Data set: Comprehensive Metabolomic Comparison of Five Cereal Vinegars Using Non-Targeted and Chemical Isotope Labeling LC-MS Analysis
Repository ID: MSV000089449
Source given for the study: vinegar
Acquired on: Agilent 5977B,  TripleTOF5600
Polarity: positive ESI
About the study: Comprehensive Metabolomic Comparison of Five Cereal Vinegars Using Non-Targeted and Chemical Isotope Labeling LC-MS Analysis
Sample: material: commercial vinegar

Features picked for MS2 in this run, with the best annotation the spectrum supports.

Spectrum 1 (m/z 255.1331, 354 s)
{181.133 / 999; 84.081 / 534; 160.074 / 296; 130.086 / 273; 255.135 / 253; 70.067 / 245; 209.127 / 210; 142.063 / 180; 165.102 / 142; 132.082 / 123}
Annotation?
Fragment formulas: 181.133 C10H17N2O+, 130.086 C6H12NO2+, 84.081 C5H10N+. Likely formula C12H18N2O4 ([M+H]+, ion C12H19N2O4+). Likely class: Carboxylic acids and derivatives. (p = 0.91)

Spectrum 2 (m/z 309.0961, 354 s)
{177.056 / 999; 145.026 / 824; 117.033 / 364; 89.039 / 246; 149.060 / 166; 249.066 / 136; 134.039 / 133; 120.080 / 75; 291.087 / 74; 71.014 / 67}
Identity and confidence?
Fragment formulas: 177.056 C10H9O3+, 149.060 C9H9O2+, 117.033 C8H5O+, 89.039 C7H5+. Composition C15H17O7+; not identified further. Likely class: Cinnamic acids and derivatives. Possibly formed in the source. (p = 0.99)

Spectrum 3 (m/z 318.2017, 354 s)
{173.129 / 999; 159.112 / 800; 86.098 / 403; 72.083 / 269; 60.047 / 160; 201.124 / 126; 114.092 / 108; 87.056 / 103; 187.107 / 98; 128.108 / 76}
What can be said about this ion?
Assigned ions: 173.129 C8H17N2O2+, 159.112 C7H15N2O2+. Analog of Ser-Ile (CCC(C)C(NC(=O)C(N)CO)C(=O)O); mass difference +99.0684, +C5H9NO. Likely C14H27N3O5, observed as [M+H]+. The formula is firmer than the structure.

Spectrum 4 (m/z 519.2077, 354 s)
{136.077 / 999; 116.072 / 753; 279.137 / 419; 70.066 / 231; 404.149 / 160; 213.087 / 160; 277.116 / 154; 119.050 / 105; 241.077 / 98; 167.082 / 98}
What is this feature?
Peaks explained: 136.077 C8H10NO+, 116.072 C5H10NO2+. Likely formula C24H30N4O9 ([M+H]+, ion C24H31N4O9+). Likely class: Polypeptides. (p = 0.91).
Structure candidates, most likely first: O=C(O)CCC(NC(=O)C1CCC(=O)N1)C(=O)NC(Cc1ccc(O)cc1)C(=O)N1CCCC1C(=O)O as [M+H]+ (in silico): 0.09; NC(CCC(=O)O)C(=O)NC(CCC(=O)O)C(=O)NC(Cc1ccc(O)cc1)C(=O)N1CCCC1C(=O)O as [M+H-H2O]+ (in silico): 0.03; something else: 0.88

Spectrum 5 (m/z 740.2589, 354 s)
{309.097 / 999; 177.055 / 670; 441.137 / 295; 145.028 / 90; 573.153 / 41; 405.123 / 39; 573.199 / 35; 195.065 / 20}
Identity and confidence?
Likely formula C30H42O20 ([M+NH4]+, ion C30H46NO20+). Likely class: Cinnamic acids and derivatives. (p = 0.99).
Structure candidates for C30H42O20 [M+NH4]+, most likely first: COc1cc(C=CC(=O)OCC2OC(OC3C(OC4OCC(O)C(O)C4O)COC(OC(CO)C(O)C(O)C=O)C3O)C(O)C2O)ccc1O: 0.14; COc1cc(C=CC(=O)OCC2OC(OC3C(O)COC(OC4COC(O)C(O)C4O)C3O)C(OC3OCC(O)C(O)C3O)C2O)ccc1O: 0.13; COc1cc(C=CC(=O)OCC2OC(OC3C(O)COC(OC4COC(OC5COC(O)C(O)C5O)C(O)C4O)C3O)C(O)C2O)ccc1O: 0.07; COc1cc(C=CC(=O)OCC2OC(OC3C(OC4OCC(OC5OCC(O)C(O)C5O)C(O)C4O)COC(O)C3O)C(O)C2O)ccc1O: 0.03; something else: 0.63

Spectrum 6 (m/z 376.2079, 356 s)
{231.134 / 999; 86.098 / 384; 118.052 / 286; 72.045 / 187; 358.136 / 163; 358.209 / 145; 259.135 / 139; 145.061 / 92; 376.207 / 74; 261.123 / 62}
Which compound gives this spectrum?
Assigned ions: 231.134 C10H19N2O4+, 145.061 C5H9N2O3+, 86.098 C5H12N+, 72.045 C3H6NO+. Likely formula C16H29N3O7 ([M+H]+, ion C16H30N3O7+). (p = 0.96).
Structure candidates for C16H29N3O7 [M+H]+, most likely first: CCC(C)C(NC(=O)C(N)CC(O)C(=O)O)C(=O)NC(C(=O)O)C(C)C (in silico): 0.07; CC(C)CC(NC(=O)C(N)CC(O)C(=O)O)C(=O)NC(C(=O)O)C(C)C (in silico): 0.04; something else: 0.89

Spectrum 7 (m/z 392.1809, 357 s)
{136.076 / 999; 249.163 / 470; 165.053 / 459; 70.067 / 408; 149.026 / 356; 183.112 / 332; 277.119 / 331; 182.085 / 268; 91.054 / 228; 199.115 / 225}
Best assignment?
Main product ions: 277.119 C14H17N2O4+, 183.112 C9H15N2O2+, 136.076 C8H10NO+. Composition C19H26N3O6+; not identified further. (p = 0.91)

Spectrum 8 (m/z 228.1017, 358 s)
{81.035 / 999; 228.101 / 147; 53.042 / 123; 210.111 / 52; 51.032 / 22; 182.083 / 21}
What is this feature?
Unknown.

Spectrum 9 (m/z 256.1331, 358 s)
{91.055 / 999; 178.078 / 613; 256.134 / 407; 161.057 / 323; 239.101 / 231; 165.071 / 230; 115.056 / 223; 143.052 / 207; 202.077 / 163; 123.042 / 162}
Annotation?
Composition C16H18NO2+; not identified further. (p = 1.00)

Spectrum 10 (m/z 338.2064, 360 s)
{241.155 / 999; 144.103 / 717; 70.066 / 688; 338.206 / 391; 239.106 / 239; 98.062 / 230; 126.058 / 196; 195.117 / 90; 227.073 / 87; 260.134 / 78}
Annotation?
Fragments: 241.155 C12H21N2O3+, 195.117 C15H15+, 144.103 C7H14NO2+, 70.066 C4H8N+. Likely formula C17H27N3O4 ([M+H]+, ion C17H28N3O4+). (p = 0.94).
Structure candidates for C17H27N3O4 [M+H]+, most likely first: CCOC(=O)C1CCCN1C(=O)C1CCCN1C(=O)C1CCCN1 (in silico): 0.14; something else: 0.86

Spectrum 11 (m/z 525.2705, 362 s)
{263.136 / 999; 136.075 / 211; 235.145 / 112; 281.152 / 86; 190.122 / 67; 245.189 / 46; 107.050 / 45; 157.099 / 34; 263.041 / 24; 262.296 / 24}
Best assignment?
Fragment formulas: 263.136 C9H19N4O5+, 235.145 C13H19N2O2+, 190.122 C12H16NO+, 136.075 C8H10NO+. Composition C28H37N4O6+; not identified further. Likely class: Carboxylic acids and derivatives. (p = 1.00)

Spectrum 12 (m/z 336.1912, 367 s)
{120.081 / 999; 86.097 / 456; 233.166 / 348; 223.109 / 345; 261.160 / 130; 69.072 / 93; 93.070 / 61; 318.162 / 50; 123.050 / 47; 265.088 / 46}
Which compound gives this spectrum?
Fragments: 120.081 C8H10N+, 86.097 C5H12N+. Likely formula C17H25N3O4 ([M+H]+, ion C17H26N3O4+). Likely class: Polypeptides. (p = 0.97).
Structure candidates for C17H25N3O4 [M+H]+, most likely first: Ile-Phe-Gly, CCC(C)C(N)C(=O)NC(Cc1ccccc1)C(=O)NCC(=O)O: 0.48; something else: 0.52

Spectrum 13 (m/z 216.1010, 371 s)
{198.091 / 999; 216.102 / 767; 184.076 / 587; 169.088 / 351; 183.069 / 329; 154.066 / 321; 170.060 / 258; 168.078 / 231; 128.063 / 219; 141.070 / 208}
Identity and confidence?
Assigned ions: 198.091 C13H12NO+, 184.076 C12H10NO+, 170.060 C11H8NO+, 154.066 C11H8N+. Level 4: C13H13NO2 | [M+H]+.

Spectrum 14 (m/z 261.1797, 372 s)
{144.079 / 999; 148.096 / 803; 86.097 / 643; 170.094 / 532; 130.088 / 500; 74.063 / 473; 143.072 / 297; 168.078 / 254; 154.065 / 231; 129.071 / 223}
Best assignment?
Main product ions: 148.096 C6H14NO3+, 129.071 C10H9+, 86.097 C5H12N+. Likely formula C12H24N2O4 ([M+H]+, ion C12H25N2O4+). Likely class: Carboxylic acids and derivatives. (p = 0.97)

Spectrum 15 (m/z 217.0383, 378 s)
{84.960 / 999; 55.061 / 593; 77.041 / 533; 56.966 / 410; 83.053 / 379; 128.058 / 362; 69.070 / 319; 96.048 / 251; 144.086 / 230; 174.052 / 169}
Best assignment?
Not annotated.

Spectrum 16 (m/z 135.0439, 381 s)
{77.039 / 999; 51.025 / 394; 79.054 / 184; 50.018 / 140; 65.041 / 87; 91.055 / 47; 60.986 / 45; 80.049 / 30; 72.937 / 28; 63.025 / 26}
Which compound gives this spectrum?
Fragment formulas: 91.055 C7H7+, 79.054 C6H7+, 77.039 C6H5+. Composition C8H7O2+; not identified further. (p = 0.98)

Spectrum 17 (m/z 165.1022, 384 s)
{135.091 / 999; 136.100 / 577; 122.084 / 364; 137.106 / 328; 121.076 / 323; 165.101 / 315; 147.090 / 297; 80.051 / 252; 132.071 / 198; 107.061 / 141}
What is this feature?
Fragments: 137.106 C8H13N2+, 135.091 C8H11N2+, 121.076 C7H9N2+, 107.061 C6H7N2+. Likely formula C9H12N2O ([M+H]+, ion C9H13N2O+). Likely class: Diazines. (p = 0.98)

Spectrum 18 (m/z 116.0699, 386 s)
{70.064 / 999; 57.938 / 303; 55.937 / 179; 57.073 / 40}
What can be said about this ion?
Composition C5H10NO2+; not identified further. Likely class: Carboxylic acids and derivatives. Possibly formed in the source. (p = 1.00)

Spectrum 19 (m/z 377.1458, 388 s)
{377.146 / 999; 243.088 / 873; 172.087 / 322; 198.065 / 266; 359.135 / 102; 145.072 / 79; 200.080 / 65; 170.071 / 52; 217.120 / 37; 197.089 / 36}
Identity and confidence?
Neutral losses: H2O (water) to 359.135. Putatively Riboflavin (C17H20N4O6, [M+H]+): Cc1cc2nc3c(=O)[nH]c(=O)nc-3n(CC(O)C(O)C(O)CO)c2cc1C. Belongs to Organoheterocyclic compounds > Pteridines and derivatives.

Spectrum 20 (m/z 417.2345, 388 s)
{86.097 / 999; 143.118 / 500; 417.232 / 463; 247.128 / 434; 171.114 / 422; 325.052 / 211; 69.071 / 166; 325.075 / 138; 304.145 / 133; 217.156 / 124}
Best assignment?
Assigned ions: 247.128 C10H19N2O5+, 171.114 C8H15N2O2+, 143.118 C7H15N2O+, 86.097 C5H12N+. Likely formula C18H32N4O7 ([M+H]+, ion C18H33N4O7+). (p = 0.93)

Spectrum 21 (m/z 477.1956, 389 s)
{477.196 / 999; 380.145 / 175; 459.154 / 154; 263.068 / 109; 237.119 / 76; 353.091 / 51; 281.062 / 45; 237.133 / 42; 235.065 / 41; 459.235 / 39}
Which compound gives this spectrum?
Composition C20H30N4NaO8+; not identified further. Likely class: Carboxylic acids and derivatives. This ion alone may not settle the call. (p = 0.95)

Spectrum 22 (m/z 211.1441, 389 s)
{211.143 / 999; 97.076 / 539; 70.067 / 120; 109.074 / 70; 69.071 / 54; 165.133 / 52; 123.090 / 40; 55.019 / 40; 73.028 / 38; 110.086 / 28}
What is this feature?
Composition C11H19N2O2+; not identified further. This ion alone may not settle the call. (p = 0.92)

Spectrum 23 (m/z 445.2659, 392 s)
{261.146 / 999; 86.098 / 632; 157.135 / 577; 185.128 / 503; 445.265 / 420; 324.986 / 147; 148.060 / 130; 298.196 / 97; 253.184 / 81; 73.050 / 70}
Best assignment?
Peaks explained: 261.146 C11H21N2O5+, 185.128 C9H17N2O2+, 157.135 C8H17N2O+, 148.060 C5H10NO4+. Likely formula C20H36N4O7 ([M+H]+, ion C20H37N4O7+). (p = 0.95)

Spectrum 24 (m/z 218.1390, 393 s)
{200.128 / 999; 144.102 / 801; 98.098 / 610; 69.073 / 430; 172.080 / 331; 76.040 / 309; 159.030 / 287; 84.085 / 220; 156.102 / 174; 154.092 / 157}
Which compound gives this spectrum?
Composition C10H20NO4+; not identified further. (p = 0.99)

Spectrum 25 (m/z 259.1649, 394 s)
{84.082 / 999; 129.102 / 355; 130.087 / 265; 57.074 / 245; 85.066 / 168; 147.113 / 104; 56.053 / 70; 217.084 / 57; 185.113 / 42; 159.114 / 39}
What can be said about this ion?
Main product ions: 129.102 C6H13N2O+, 84.082 C5H10N+. Likely formula C12H22N2O4 ([M+H]+, ion C12H23N2O4+). Likely class: Carboxylic acids and derivatives. (p = 0.96)

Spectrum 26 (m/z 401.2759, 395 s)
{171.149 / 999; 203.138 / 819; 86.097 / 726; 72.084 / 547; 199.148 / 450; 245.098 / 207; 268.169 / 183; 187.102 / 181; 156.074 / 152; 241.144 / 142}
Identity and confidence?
Main product ions: 203.138 C9H19N2O3+, 199.148 C15H19+, 171.149 C9H19N2O+, 86.097 C5H12N+. Likely formula C19H36N4O5 ([M+H]+, ion C19H37N4O5+). (p = 0.92).
Structure candidates for C19H36N4O5 [M+H]+, most likely first: CCC(C)C(NC(=O)C(NC(=O)C(N)C(C)C)C(C)C)C(=O)NC(C)C(=O)O: 0.13; CCC(C)C(NC(=O)C(C)NC(=O)C(NC(=O)C(N)C(C)C)C(C)C)C(=O)O (in silico): 0.06; CC(C)CC(NC(=O)C(C)NC(=O)C(NC(=O)C(N)C(C)C)C(C)C)C(=O)O (in silico): 0.05; something else: 0.76

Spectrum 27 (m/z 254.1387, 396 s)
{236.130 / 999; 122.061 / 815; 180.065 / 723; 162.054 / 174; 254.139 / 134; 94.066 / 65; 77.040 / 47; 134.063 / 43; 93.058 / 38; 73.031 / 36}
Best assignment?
Main product ions: 236.130 C13H18NO3+, 180.065 C9H10NO3+, 122.061 C7H8NO+, 94.066 C6H8N+. Likely formula C13H19NO4 ([M+H]+, ion C13H20NO4+). (p = 0.96)

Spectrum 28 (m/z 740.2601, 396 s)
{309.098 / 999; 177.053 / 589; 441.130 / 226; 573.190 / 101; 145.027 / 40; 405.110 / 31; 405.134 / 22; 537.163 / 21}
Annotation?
Peaks explained: 573.190 C18H37O20+, 309.098 C15H17O7+, 177.053 C10H9O3+, 145.027 C9H5O2+. Composition C30H46NO20+; not identified further. Likely class: Cinnamic acids and derivatives. (p = 1.00)

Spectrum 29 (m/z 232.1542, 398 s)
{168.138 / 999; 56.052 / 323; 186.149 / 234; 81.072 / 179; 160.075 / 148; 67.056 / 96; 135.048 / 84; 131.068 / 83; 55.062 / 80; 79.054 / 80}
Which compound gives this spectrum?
Assigned ions: 186.149 C10H20NO2+, 168.138 C10H18NO+, 79.054 C6H7+, 67.056 C5H7+. Composition C11H22NO4+; not identified further. Likely class: Carboxylic acids and derivatives. (p = 0.99)

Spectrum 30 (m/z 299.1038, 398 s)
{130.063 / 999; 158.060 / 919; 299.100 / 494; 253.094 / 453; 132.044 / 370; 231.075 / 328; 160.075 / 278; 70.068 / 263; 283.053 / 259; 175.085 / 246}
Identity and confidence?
Assigned ions: 231.075 C12H11N2O3+, 160.075 C10H10NO+, 158.060 C10H8NO+, 132.044 C8H6NO+. Composition C16H15N2O4+; not identified further. (p = 0.99)
